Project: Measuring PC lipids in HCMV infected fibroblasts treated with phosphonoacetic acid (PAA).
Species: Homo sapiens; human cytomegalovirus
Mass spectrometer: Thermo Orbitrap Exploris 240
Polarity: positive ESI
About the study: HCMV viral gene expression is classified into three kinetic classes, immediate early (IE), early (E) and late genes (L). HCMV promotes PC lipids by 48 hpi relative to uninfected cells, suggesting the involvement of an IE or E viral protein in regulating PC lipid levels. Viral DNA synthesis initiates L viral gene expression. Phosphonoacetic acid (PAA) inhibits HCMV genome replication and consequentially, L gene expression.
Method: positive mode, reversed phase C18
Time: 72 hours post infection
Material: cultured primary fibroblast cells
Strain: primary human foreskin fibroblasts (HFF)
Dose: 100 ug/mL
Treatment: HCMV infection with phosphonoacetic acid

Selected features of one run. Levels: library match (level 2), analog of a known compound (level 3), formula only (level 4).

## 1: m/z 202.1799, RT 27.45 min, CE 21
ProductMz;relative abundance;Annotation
47.0311;132;
76.1025;121;
79.1011;122;
112.1120;178;C7H14N+ loss of C4H10O2
116.1042;171;
170.1543;533;C10H20NO+ loss of CH4O
184.1694;999;C11H22NO+ loss of H2O
202.1807;649;C11H24NO2+ (precursor)
Result: Likely formula C11H23NO2 ([M+H]+, ion C11H24NO2+).
Candidates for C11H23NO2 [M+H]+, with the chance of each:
- 0.11 11-aminoundecanoicacid, NCCCCCCCCCCC(=O)O
- 0.89 something else

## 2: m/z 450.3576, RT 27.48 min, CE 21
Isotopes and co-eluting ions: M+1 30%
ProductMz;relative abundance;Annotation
60.0808;999;C3H10N+
149.0234;46;C8H5O3+
391.2843;49;C24H39O4+ loss of C3H9N
450.3571;118;C27H48NO4+ (precursor)
Result: The ion is C27H48NO4+.

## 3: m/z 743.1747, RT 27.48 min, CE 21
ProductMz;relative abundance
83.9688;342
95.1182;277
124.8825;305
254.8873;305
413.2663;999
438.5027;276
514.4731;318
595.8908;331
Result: Unassigned.

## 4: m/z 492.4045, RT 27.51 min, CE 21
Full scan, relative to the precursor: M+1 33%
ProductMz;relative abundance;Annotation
85.1013;58;C6H13+
102.1277;999;C6H16N+
203.0850;68;
492.4041;88;C30H54NO4+ (precursor)
Result: Best ion formula, uncertain: C30H54NO4+.

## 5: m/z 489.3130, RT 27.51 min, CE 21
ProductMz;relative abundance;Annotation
72.0979;26;
98.9625;29;
150.8172;35;
153.8562;28;
292.1364;41;
316.9619;28;
321.1251;129;C17H22O4P+
377.1875;999;C21H30O4P+
416.7128;33;
424.3656;31;
431.1348;29;
433.2503;689;C25H38O4P+ loss of C4H8
433.2842;24;
489.3125;933;C29H46O4P+ (precursor)
Result: Likely formula C29H45O4P ([M+H]+, ion C29H46O4P+).
Candidates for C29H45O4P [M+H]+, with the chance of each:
- 0.20 bis(2,4-ditert-butylphenyl) methyl phosphate, COP(=O)(Oc1ccc(C(C)(C)C)cc1C(C)(C)C)Oc1ccc(C(C)(C)C)cc1C(C)(C)C
- 0.80 something else

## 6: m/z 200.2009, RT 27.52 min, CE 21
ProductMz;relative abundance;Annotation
72.9929;7;
98.0965;9;
140.1434;327;C9H18N+ loss of C3H8O
200.2009;999;C12H26NO+ (precursor)
Result: Likely formula C12H25NO ([M+H]+, ion C12H26NO+).

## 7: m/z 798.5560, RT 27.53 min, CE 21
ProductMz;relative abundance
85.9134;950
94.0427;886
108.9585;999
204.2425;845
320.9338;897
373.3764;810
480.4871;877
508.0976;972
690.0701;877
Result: Not annotated.

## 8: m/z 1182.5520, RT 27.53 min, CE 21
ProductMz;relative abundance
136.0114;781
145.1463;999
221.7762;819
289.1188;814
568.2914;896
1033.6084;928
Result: No annotation.

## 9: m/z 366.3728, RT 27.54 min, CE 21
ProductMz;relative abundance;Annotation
134.0986;5;
284.2950;72;C18H38NO+ loss of C6H10
313.6736;6;
337.7458;6;
366.3729;999;C24H48NO+ (precursor)
Result: The ion is C24H48NO+.

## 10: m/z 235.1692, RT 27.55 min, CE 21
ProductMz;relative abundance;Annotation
63.8948;9;
179.1068;24;C11H15O2+ loss of C4H8
222.1848;11;
235.1692;999;C15H23O2+ (precursor)
Result: The ion is C15H23O2+.

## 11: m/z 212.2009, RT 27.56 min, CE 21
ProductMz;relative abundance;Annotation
70.0652;13;C4H8N+
72.0808;47;C4H10N+
74.0539;11;
75.0921;13;
83.0858;15;C6H11+
84.0807;15;C5H10N+
84.8777;13;
86.0965;25;C5H12N+
112.1120;40;C7H14N+
112.1446;13;
123.1167;15;C9H15+ loss of C4H11NO
140.1433;202;C9H18N+ loss of C4H8O
152.1431;44;C10H18N+ loss of C3H8O
154.1591;44;C10H20N+ loss of C3H6O
170.1537;36;C10H20NO+ loss of C3H6
212.2009;999;C13H26NO+ (precursor)
Result: The ion is C13H26NO+.

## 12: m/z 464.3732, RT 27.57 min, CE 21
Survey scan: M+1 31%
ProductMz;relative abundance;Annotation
57.0700;28;
74.0964;999;C4H12N+
391.2839;24;
464.3725;85;C28H50NO4+ (precursor)
Result: Best ion formula, uncertain: C28H50NO4+.

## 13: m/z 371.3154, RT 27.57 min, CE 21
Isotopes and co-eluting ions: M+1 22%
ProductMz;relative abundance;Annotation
57.0699;68;C4H9+
71.0855;131;C5H11+
73.0469;55;
89.0596;37;
98.9495;29;
101.0597;112;C5H9O2+
111.0439;382;C6H7O2+
129.0545;999;C6H9O3+
147.0650;349;C6H11O4+
171.1020;31;
241.1799;127;C14H25O3+
259.1900;262;C14H27O4+
285.0093;53;
355.0708;89;
371.3155;371;C22H43O4+ (precursor)
Result: Neutral formula C22H42O4 ([M+H]+); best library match Di(2-ethylhexyl) adipate, SMILES CCCCC(CC)COC(=O)CCCCC(=O)OCC(CC)CCCC. Compound class: Fatty Acyls.

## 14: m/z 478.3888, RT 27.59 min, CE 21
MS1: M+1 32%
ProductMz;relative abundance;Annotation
71.0856;37;
88.1121;999;C5H14N+
391.2852;25;
478.3879;81;C29H52NO4+ (precursor)
Result: Best ion formula, uncertain: C29H52NO4+.

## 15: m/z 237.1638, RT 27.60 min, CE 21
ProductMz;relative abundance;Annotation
107.0855;16;C8H11+
107.8480;17;
131.0854;359;C10H11+
203.0856;54;
222.1397;17;
237.1636;999;C18H21+ (precursor)
Result: Best ion formula, uncertain: C18H21+.

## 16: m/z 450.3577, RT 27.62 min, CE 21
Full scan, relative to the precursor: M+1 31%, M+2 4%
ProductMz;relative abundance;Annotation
60.0808;999;C3H10N+
149.0234;41;C8H5O3+
391.2841;46;C24H39O4+ loss of C3H9N
450.3580;142;C27H48NO4+ (precursor)
Result: The ion is C27H48NO4+.

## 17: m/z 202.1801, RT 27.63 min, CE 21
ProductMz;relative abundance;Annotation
57.0553;62;
59.9295;59;
112.1122;154;C7H14N+ loss of C4H10O2
126.1276;83;C8H16N+ loss of C3H8O2
131.9225;62;
170.1541;694;C10H20NO+ loss of CH4O
184.1696;999;C11H22NO+ loss of H2O
200.0628;122;
202.1803;674;C11H24NO2+ (precursor)
Result: Likely formula C11H23NO2 ([M+H]+, ion C11H24NO2+).
Candidates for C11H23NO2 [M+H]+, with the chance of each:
- 0.11 11-aminoundecanoicacid, NCCCCCCCCCCC(=O)O
- 0.89 something else

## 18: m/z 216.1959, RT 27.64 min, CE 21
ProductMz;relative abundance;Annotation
98.9820;82;
126.1277;169;C8H16N+ loss of C4H10O2
152.0255;82;
154.9819;78;
173.0792;96;
182.0570;78;
184.1695;999;C11H22NO+ loss of CH4O
198.1852;945;C12H24NO+ loss of H2O
216.1956;786;C12H26NO2+ (precursor)
Result: Likely formula C12H25NO2 ([M+H]+, ion C12H26NO2+).

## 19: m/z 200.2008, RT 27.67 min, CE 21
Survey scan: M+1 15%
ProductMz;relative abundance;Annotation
140.1433;362;C9H18N+ loss of C3H8O
168.1747;8;
200.2009;999;C12H26NO+ (precursor)
Result: The ion is C12H26NO+.

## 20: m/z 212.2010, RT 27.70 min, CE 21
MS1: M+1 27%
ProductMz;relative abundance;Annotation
52.0354;12;
69.0699;11;C5H9+
86.0965;23;C5H12N+
112.1120;28;C7H14N+
128.1543;12;
140.1432;153;C9H18N+ loss of C4H8O
152.1434;29;C10H18N+ loss of C3H8O
154.1588;33;C10H20N+ loss of C3H6O
156.9828;11;
170.1540;16;C10H20NO+ loss of C3H6
212.2009;999;C13H26NO+ (precursor)
Result: The ion is C13H26NO+.

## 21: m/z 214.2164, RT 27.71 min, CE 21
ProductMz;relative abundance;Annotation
97.9774;24;
141.0002;61;
154.1590;285;C10H20N+ loss of C3H8O
158.0271;78;
214.2166;999;C13H28NO+ (precursor)
Result: Likely formula C13H27NO ([M+H]+, ion C13H28NO+).

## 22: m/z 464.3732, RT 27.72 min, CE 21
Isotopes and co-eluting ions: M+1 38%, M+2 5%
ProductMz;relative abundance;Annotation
57.0700;21;
74.0965;999;C4H12N+
149.0237;20;
391.2845;23;
464.3740;85;C28H50NO4+ (precursor)
Result: Best ion formula, uncertain: C28H50NO4+.

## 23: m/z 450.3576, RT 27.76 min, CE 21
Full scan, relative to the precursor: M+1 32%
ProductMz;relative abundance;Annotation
60.0808;999;C3H10N+
149.0234;42;C8H5O3+
391.2847;83;C24H39O4+ loss of C3H9N
450.3575;124;C27H48NO4+ (precursor)
Result: The ion is C27H48NO4+.

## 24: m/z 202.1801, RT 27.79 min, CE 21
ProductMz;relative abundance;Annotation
112.1121;119;C7H14N+ loss of C4H10O2
158.8318;50;
170.1541;575;C10H20NO+ loss of CH4O
184.1697;999;C11H22NO+ loss of H2O
200.0629;165;
202.1802;700;C11H24NO2+ (precursor)
Result: Likely formula C11H23NO2 ([M+H]+, ion C11H24NO2+).
Candidates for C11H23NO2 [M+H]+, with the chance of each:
- 0.11 11-aminoundecanoicacid, NCCCCCCCCCCC(=O)O
- 0.89 something else

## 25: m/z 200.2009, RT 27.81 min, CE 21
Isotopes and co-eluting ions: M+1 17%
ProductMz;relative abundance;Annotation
74.0964;14;C4H12N+
140.1433;336;C9H18N+ loss of C3H8O
200.2009;999;C12H26NO+ (precursor)
Result: The ion is C12H26NO+.

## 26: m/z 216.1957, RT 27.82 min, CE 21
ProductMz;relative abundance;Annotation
80.9477;91;
126.1277;129;C8H16N+ loss of C4H10O2
184.1695;765;C11H22NO+ loss of CH4O
197.8635;92;
198.1852;999;C12H24NO+ loss of H2O
216.1959;831;C12H26NO2+ (precursor)
Result: Likely formula C12H25NO2 ([M+H]+, ion C12H26NO2+).

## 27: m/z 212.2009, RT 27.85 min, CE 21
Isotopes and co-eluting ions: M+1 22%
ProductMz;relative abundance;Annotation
50.0484;11;
53.9831;10;
70.0649;19;C4H8N+
70.0739;13;
72.0808;45;C4H10N+
81.9055;12;
83.0853;14;C6H11+
86.0966;35;C5H12N+
112.1119;36;C7H14N+
140.1433;183;C9H18N+ loss of C4H8O
152.1433;45;C10H18N+ loss of C3H8O
154.1590;51;C10H20N+ loss of C3H6O
170.1532;20;C10H20NO+ loss of C3H6
180.1117;13;
206.0604;14;
212.2008;999;C13H26NO+ (precursor)
Result: The ion is C13H26NO+.

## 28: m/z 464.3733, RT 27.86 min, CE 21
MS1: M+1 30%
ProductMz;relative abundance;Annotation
74.0964;999;C4H12N+
339.3465;20;
391.2841;28;
464.3734;83;C28H50NO4+ (precursor)
Result: Best ion formula, uncertain: C28H50NO4+.

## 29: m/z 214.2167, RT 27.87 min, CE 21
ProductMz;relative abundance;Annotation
141.0004;76;
141.0674;29;
147.1810;32;
154.1590;320;C10H20N+ loss of C3H8O
158.0270;96;
214.2166;999;C13H28NO+ (precursor)
Result: Likely formula C13H27NO ([M+H]+, ion C13H28NO+).
